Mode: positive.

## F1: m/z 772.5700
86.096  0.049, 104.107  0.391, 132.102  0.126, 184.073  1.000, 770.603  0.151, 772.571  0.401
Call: No annotation. Retention 20.8 min.

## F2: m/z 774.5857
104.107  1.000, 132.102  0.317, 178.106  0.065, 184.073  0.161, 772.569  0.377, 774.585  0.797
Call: Tentative composition C46H80NO8+. Retention 21.0 min.
Fragment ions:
- 774.585 C46H80NO8+ (precursor)
- 178.106 C7H16NO4+
- 132.102 C6H14NO2+
- 104.107 C5H14NO+

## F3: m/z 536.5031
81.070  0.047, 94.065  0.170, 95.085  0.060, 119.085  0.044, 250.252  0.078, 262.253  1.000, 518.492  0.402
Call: Likely formula C34H65NO3 ([M+H]+, ion C34H66NO3+). Confidence 0.96. Retention 21.5 min.
Fragment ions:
- 518.492 C34H64NO2+ loss of H2O
- 262.253 C18H32N+
- 250.252 C17H32N+
- 119.085 C9H11+
- 95.085 C7H11+
- 94.065 C6H8N+
- 81.070 C6H9+

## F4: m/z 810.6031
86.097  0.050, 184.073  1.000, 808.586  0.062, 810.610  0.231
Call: Likely formula C46H84NO8P ([M+H]+, ion C46H85NO8P+). Class: Glycerophospholipids. Confidence 0.96. Retention 22.3 min.
Fragment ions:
- 86.097 C5H12N+

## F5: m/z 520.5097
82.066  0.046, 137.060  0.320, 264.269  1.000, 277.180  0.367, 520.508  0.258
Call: Likely formula C34H67NO3 ([M+H-H2O]+, ion C34H66NO2+). Confidence 0.99. Retention 22.2 min.
Fragment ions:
- 520.508 C34H66NO2+ (precursor)
- 264.269 C18H34N+
- 137.060 C8H9O2+
- 82.066 C5H8N+

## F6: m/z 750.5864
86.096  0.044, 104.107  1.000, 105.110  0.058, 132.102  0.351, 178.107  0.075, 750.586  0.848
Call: Ion formula C44H80NO8+; adduct and structure open. Confidence 0.99. Retention 21.7 min.
Fragment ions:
- 750.586 C44H80NO8+ (precursor)
- 178.107 C7H16NO4+
- 132.102 C6H14NO2+
- 104.107 C5H14NO+
- 86.096 C5H12N+

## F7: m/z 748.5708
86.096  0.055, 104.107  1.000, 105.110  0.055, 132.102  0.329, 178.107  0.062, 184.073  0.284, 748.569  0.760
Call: Tentative composition C44H78NO8+. Retention 21.0 min.
Fragment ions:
- 748.569 C44H78NO8+ (precursor)
- 178.107 C7H16NO4+
- 132.102 C6H14NO2+
- 104.107 C5H14NO+
- 86.096 C5H12N+

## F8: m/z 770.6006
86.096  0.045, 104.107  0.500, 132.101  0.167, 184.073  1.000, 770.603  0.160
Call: ether phosphatidylcholine; PC O-36:3; C44H84NO7P; [M+H]+. Sum composition; the individual chains are not resolved. Retention 21.1 min.
Fragment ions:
- 770.603 C44H85NO7P+ (precursor)
- 132.101 C6H14NO2+
- 104.107 C5H14NO+
- 86.096 C5H12N+

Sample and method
Sample origin: Orbicella faveolata
Mass spectrometer: impact II
Preparation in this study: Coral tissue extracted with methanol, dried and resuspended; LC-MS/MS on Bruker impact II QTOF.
Time: Fall
Material: coral tissue extract
Data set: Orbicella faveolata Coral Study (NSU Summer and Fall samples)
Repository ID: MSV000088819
